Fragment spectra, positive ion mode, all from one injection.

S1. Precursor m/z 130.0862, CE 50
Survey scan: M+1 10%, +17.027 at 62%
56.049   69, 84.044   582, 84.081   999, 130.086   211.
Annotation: Ion formula C6H12NO2+; adduct and structure open. Likely class: Carboxylic acids and derivatives. May be an in-source fragment. Retention 12.5 min.
Annotated peaks: 56.049: C3H6N+; 84.044: C4H6NO+; 84.081: C5H10N+; 130.086: precursor

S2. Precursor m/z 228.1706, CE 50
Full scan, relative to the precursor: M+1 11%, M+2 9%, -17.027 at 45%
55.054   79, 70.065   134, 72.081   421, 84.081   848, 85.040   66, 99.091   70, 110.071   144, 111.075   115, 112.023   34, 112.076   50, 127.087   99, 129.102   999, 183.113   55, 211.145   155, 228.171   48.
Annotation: Ion formula C11H22N3O2+; adduct and structure open. Likely class: Carboxylic acids and derivatives. Retention 12.5 min.
Annotated peaks: 55.054: C4H7+; 70.065: C4H8N+; 72.081: C4H10N+; 84.081: C5H10N+; 85.040: C3H5N2O+; 99.091: C5H11N2+; 110.071: C5H8N3+; 127.087: C6H11N2O+; 129.102: C6H13N2O+; 183.113: C9H15N2O2+; 211.145: C11H19N2O2+; 228.171: precursor

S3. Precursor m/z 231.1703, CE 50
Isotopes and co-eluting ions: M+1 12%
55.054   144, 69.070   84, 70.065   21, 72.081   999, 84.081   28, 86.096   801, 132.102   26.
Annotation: ValylIsoleucine, C11H22N2O3, [M+H]+, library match (level 2). SMILES CCC(C)C(NC(=O)C(N)C(C)C)C(=O)O Regioisomers cannot be ruled out by MS2. (Organic acids and derivatives > Carboxylic acids and derivatives). Retention 12.5 min.
Annotated peaks: 55.054: C4H7+; 70.065: C4H8N+; 72.081: C4H10N+; 84.081: C5H10N+; 86.096: C5H12N+; 132.102: C6H14NO2+

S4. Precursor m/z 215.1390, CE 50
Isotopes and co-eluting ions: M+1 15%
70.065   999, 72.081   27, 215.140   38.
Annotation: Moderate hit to H-Pro-Val-OH, C1CCNC1C(=O)NC(C(=O)O)C(C)C; C10H18N2O3 as [M+H]+. The formula is firmer than the structure. Belongs to Organic acids and derivatives / Carboxylic acids and derivatives. Retention 12.5 min.
Annotated peaks: 70.065: C4H8N+; 72.081: C4H10N+; 215.140: precursor

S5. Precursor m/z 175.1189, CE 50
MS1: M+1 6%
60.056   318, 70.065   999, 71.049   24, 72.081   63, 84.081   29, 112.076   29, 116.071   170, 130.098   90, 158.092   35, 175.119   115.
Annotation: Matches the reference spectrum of Arginine. Formula C6H14N4O2, ion [M+H]+, structure N=C(N)NCCCC(N)C(=O)O. Class: Organic acids and derivatives / Carboxylic acids and derivatives. Retention 12.5 min.
Annotated peaks: 70.065: C4H8N+; 71.049: C4H7O+; 72.081: C4H10N+; 116.071: C5H10NO2+; 130.098: C5H12N3O+; 158.092: C6H12N3O2+; 175.119: precursor

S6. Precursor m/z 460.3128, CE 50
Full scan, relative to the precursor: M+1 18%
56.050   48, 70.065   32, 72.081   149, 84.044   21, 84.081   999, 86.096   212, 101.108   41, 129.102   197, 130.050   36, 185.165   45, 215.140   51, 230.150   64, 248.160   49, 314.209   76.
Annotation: Likely formula C21H41N5O6 ([M+H]+, ion C21H42N5O6+). Likely class: Polypeptides. Retention 12.5 min.
Annotated peaks: 56.050: C3H6N+; 72.081: C4H10N+; 84.081: C5H10N+; 86.096: C5H12N+; 101.108: C5H13N2+; 129.102: C6H13N2O+; 185.165: C10H21N2O+; 215.140: C10H19N2O3+; 230.150: C10H20N3O3+; 248.160: C10H22N3O4+

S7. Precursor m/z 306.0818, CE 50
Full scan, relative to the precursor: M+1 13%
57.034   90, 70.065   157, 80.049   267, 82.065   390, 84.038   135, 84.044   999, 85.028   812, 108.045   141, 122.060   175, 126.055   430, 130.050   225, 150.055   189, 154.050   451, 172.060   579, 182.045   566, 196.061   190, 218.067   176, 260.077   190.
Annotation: Likely formula C11H15NO9 ([M+H]+, ion C11H16NO9+). Likely class: Carboxylic acids and derivatives. Retention 12.5 min.
Annotated peaks: 57.034: C3H5O+; 70.065: C4H8N+; 80.049: C5H6N+; 82.065: C5H8N+; 84.044: C4H6NO+; 85.028: C4H5O2+; 108.045: C6H6NO+; 122.060: C7H8NO+; 126.055: C6H8NO2+; 130.050: C5H8NO3+; 150.055: C8H8NO2+; 154.050: C7H8NO3+; 172.060: C7H10NO4+; 182.045: C8H8NO4+; 196.061: C9H10NO4+; 218.067: C8H12NO6+; 260.077: C10H14NO7+

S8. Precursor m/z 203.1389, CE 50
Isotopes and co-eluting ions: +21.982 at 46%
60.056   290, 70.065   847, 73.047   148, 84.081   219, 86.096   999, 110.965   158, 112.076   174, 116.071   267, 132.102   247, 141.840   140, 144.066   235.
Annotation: Likely formula C9H18N2O3 ([M+H]+, ion C9H19N2O3+). Likely class: Carboxylic acids and derivatives. Retention 12.5 min.
Annotated peaks: 70.065: C4H8N+; 84.081: C5H10N+; 86.096: C5H12N+; 112.076: C6H10NO+; 116.071: C5H10NO2+; 132.102: C6H14NO2+; 144.066: C6H10NO3+

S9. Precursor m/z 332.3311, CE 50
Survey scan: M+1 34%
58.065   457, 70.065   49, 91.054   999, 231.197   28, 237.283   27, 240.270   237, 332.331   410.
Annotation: [M]+ of C23H42N: Benzyl-dimethyl-tetradecylammonium, CCCCCCCCCCCCCC[N+](C)(C)Cc1ccccc1, or an isomer much like it. Likely class: Benzene and substituted derivatives. Retention 12.5 min.
Structure candidates for C23H42N [M]+, most likely first: Benzyl-dimethyl-tetradecylammonium, CCCCCCCCCCCCCC[N+](C)(C)Cc1ccccc1 0.96; not listed 0.04
Annotated peaks: 58.065: C3H8N+; 70.065: C4H8N+; 91.054: C7H7+; 332.331: precursor

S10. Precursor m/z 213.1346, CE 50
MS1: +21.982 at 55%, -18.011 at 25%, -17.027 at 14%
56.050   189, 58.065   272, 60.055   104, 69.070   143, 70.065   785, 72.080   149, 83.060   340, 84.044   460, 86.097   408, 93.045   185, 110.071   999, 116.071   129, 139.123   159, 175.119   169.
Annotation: Likely formula C9H16N4O2 ([M+H]+, ion C9H17N4O2+). Likely class: Carboxylic acids and derivatives. Retention 12.5 min.
Structure candidates for C9H16N4O2 [M+H]+, most likely first: 3-aminopropyl (2S)-2-amino-3-(1H-imidazol-5-yl)propanoate, NCCCOC(=O)C(N)Cc1cnc[nH]1 0.13; NC(Cc1cnc[nH]1)C(=O)NCCCO (in silico) 0.06; not listed 0.81
Annotated peaks: 56.050: C3H6N+; 58.065: C3H8N+; 69.070: C5H9+; 70.065: C4H8N+; 72.080: C4H10N+; 83.060: C4H7N2+; 84.044: C4H6NO+; 86.097: C5H12N+; 93.045: C5H5N2+; 110.071: C5H8N3+; 116.071: C5H10NO2+; 139.123: C8H15N2+; 175.119: C6H15N4O2+

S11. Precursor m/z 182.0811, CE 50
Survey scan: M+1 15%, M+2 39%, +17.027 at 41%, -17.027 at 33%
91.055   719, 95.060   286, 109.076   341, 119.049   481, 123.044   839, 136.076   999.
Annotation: Best structure, with high confidence: Tyrosine, NC(Cc1ccc(O)cc1)C(=O)O (C9H11NO3, [M+H]+). Likely class: Carboxylic acids and derivatives. Retention 12.5 min.
Structure candidates for C9H11NO3 [M+H]+, most likely first: Tyrosine, NC(Cc1ccc(O)cc1)C(=O)O 0.92; not listed 0.08
Annotated peaks: 91.055: C7H7+ benzyl/tropylium; 119.049: C8H7O+; 123.044: C7H7O2+; 136.076: C8H10NO+ tyrosine immonium

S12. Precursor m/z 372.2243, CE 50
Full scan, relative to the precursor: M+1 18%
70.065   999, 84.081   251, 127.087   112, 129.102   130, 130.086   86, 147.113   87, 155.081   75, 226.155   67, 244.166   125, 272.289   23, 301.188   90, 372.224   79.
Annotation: Likely formula C16H29N5O5 ([M+H]+, ion C16H30N5O5+). Likely class: Polypeptides. Retention 12.5 min.
Structure candidates for C16H29N5O5 [M+H]+, most likely first: CC(N)C(=O)NCC(=O)N1CCCC1C(=O)NC(CCCCN)C(=O)O (in silico) 0.23; not listed 0.77
Annotated peaks: 70.065: C4H8N+; 84.081: C5H10N+; 127.087: C6H11N2O+; 129.102: C6H13N2O+; 130.086: C6H12NO2+; 147.113: C6H15N2O2+; 155.081: C7H11N2O2+; 226.155: C11H20N3O2+; 244.166: C11H22N3O3+; 372.224: precursor

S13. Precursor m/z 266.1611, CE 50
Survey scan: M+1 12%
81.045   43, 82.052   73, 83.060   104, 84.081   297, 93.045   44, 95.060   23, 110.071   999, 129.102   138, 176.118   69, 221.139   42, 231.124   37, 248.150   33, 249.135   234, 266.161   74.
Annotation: Ion formula C12H20N5O2+; adduct and structure open. Likely class: Carboxylic acids and derivatives. Retention 12.5 min.
Annotated peaks: 81.045: C4H5N2+; 83.060: C4H7N2+; 84.081: C5H10N+; 93.045: C5H5N2+; 110.071: C5H8N3+; 129.102: C6H13N2O+; 176.118: C10H14N3+; 249.135: C12H17N4O2+; 266.161: precursor

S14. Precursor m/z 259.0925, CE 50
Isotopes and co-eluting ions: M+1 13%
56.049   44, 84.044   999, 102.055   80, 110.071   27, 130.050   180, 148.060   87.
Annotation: Ion formula C10H15N2O6+; adduct and structure open. Likely class: Carboxylic acids and derivatives. Retention 12.5 min.
Annotated peaks: 56.049: C3H6N+; 84.044: C4H6NO+; 102.055: C4H8NO2+; 130.050: C5H8NO3+; 148.060: C5H10NO4+

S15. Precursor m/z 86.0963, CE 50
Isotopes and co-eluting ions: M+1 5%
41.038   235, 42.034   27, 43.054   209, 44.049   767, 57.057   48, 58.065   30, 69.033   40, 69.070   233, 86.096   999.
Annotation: Ion formula C5H12N+; adduct and structure open. Retention 12.5 min.
Annotated peaks: 41.038: C3H5+; 43.054: C3H7+; 44.049: C2H6N+; 69.070: C5H9+; 86.096: precursor

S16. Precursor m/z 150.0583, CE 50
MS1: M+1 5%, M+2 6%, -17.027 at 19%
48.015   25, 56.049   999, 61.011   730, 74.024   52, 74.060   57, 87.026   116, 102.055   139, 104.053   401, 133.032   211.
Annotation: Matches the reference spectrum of Methionine. Formula C5H11NO2S, ion [M+H]+, structure CSCCC(N)C(=O)O. (Organic acids and derivatives / Carboxylic acids and derivatives). Retention 12.5 min.
Annotated peaks: 56.049: C3H6N+; 61.011: C2H5S+; 74.024: C2H4NO2+; 74.060: C3H8NO+; 87.026: C4H7S+; 102.055: C4H8NO2+; 104.053: C4H10NS+; 133.032: C5H9O2S+

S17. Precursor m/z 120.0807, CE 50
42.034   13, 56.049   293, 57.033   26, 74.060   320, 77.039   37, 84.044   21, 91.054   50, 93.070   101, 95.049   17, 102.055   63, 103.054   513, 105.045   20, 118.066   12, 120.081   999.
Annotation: Ion formula C8H10N+; adduct and structure open. May be an in-source fragment. Retention 12.5 min.
Annotated peaks: 56.049: C3H6N+; 77.039: C6H5+; 91.054: C7H7+; 93.070: C7H9+; 103.054: C8H7+; 120.081: precursor

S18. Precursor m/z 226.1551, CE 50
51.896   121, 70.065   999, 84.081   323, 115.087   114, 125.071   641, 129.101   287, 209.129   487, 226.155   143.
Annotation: Ion formula C11H20N3O2+; adduct and structure open. Likely class: Carboxylic acids and derivatives. Retention 12.5 min.
Annotated peaks: 70.065: C4H8N+; 84.081: C5H10N+; 115.087: C5H11N2O+; 125.071: C6H9N2O+; 129.101: C6H13N2O+; 209.129: C11H17N2O2+; 226.155: precursor

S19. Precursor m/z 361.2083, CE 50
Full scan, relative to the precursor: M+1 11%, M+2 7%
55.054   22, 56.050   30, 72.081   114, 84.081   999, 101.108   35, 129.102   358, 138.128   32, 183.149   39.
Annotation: Likely formula C15H28N4O6 ([M+H]+, ion C15H29N4O6+). Retention 12.5 min.
Structure candidates for C15H28N4O6 [M+H]+, most likely first: Lys-Val-Asp, CC(C)C(NC(=O)C(N)CCCCN)C(=O)NC(CC(=O)O)C(=O)O 0.17; not listed 0.83
Annotated peaks: 72.081: C4H10N+; 84.081: C5H10N+; 129.102: C6H13N2O+

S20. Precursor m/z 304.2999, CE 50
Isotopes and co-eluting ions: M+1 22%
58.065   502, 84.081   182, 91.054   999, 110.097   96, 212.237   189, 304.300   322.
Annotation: Ion formula C21H38N+; adduct and structure open. Likely class: Benzene and substituted derivatives. Retention 12.5 min.
Annotated peaks: 58.065: C3H8N+; 84.081: C5H10N+; 91.054: C7H7+; 110.097: C7H12N+; 212.237: C14H30N+; 304.300: precursor

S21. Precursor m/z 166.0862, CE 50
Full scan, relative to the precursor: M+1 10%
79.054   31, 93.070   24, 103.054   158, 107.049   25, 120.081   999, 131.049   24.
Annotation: Neutral formula C9H11NO2 ([M+H]+); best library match Phenylalanine, SMILES NC(Cc1ccccc1)C(=O)O. (Carboxylic acids and derivatives). Retention 12.5 min.
Annotated peaks: 79.054: C6H7+; 93.070: C7H9+; 103.054: C8H7+; 107.049: C7H7O+; 120.081: C8H10N+; 131.049: C9H7O+

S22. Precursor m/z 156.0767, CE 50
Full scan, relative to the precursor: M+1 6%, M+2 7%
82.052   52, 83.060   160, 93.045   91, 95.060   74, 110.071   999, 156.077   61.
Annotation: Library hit: histidine; C6H9N3O2; [M+H]+; NC(Cc1cnc[nH]1)C(=O)O. No standard was run, so an isomer is possible. Compound class: Carboxylic acids and derivatives. Retention 12.5 min.
Annotated peaks: 83.060: C4H7N2+; 93.045: C5H5N2+; 95.060: C5H7N2+; 110.071: C5H8N3+ histidine immonium; 156.077: precursor

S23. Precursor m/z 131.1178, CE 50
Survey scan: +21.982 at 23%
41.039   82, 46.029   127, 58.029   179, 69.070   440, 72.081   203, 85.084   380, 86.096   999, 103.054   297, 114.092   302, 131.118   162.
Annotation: Likely formula C6H14N2O ([M+H]+, ion C6H15N2O+). Likely class: Carboxylic acids and derivatives. Retention 12.5 min.
Structure candidates for C6H14N2O [M+H]+, most likely first: N-(5-aminopentyl)formamide, NCCCCCNC=O 0.45; not listed 0.55
Annotated peaks: 41.039: C3H5+; 46.029: CH4NO+; 58.029: C2H4NO+; 69.070: C5H9+; 72.081: C4H10N+; 86.096: C5H12N+; 114.092: C6H12NO+; 131.118: precursor

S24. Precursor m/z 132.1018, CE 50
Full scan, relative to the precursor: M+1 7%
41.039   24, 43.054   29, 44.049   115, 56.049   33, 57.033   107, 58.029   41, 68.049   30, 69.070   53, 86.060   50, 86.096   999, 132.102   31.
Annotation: C6H13NO2, [M+H]+: Leucine or an isomer (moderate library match). CC(C)CC(N)C(=O)O Alternative with the same formula: Norleucine (CCCCC(N)C(=O)O). Class: Organic acids and derivatives / Carboxylic acids and derivatives. Retention 12.5 min.
Annotated peaks: 41.039: C3H5+; 43.054: C3H7+; 44.049: C2H6N+; 69.070: C5H9+; 86.096: C5H12N+; 132.102: precursor

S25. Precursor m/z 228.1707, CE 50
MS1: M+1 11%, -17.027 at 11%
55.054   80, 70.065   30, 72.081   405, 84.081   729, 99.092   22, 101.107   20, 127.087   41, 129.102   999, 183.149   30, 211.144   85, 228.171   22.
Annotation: Ion formula C11H22N3O2+; adduct and structure open. Likely class: Carboxylic acids and derivatives. Retention 12.5 min.
Annotated peaks: 55.054: C4H7+; 72.081: C4H10N+; 84.081: C5H10N+; 127.087: C6H11N2O+; 129.102: C6H13N2O+; 211.144: C11H19N2O2+; 228.171: precursor

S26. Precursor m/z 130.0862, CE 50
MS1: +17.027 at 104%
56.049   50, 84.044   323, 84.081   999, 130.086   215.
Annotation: Ion formula C6H12NO2+; adduct and structure open. Likely class: Carboxylic acids and derivatives. May be an in-source fragment. Retention 12.5 min.
Annotated peaks: 56.049: C3H6N+; 84.044: C4H6NO+; 84.081: C5H10N+; 130.086: precursor

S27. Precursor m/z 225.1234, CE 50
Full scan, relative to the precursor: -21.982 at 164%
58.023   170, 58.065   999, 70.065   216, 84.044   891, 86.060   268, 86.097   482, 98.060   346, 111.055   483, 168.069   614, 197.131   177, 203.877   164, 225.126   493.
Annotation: Ion formula C11H17N2O3+; adduct and structure open. Retention 12.5 min.
Annotated peaks: 58.065: C3H8N+; 70.065: C4H8N+; 84.044: C4H6NO+; 86.060: C4H8NO+; 86.097: C5H12N+; 98.060: C5H8NO+; 111.055: C5H7N2O+; 225.126: precursor

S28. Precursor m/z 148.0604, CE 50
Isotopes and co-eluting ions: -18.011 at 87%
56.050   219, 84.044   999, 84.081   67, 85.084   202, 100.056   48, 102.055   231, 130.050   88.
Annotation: Ion formula C5H10NO4+; adduct and structure open. Likely class: Carboxylic acids and derivatives. Retention 12.5 min.
Annotated peaks: 56.050: C3H6N+; 84.044: C4H6NO+; 102.055: C4H8NO2+; 130.050: C5H8NO3+

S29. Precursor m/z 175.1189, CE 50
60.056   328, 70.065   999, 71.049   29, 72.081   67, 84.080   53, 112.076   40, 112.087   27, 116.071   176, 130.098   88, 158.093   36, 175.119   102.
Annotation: Putatively Arginine (C6H14N4O2, [M+H]+): N=C(N)NCCCC(N)C(=O)O. Compound class: Organic acids and derivatives > Carboxylic acids and derivatives. Retention 12.6 min.
Annotated peaks: 70.065: C4H8N+; 71.049: C4H7O+; 72.081: C4H10N+; 112.087: C5H10N3+; 116.071: C5H10NO2+; 130.098: C5H12N3O+; 158.093: C6H12N3O2+; 175.119: precursor

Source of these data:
Instrument: Thermo Orbitrap Exploris 240
Run type: pooled QC
Run details: material: Bacterial cells
Study: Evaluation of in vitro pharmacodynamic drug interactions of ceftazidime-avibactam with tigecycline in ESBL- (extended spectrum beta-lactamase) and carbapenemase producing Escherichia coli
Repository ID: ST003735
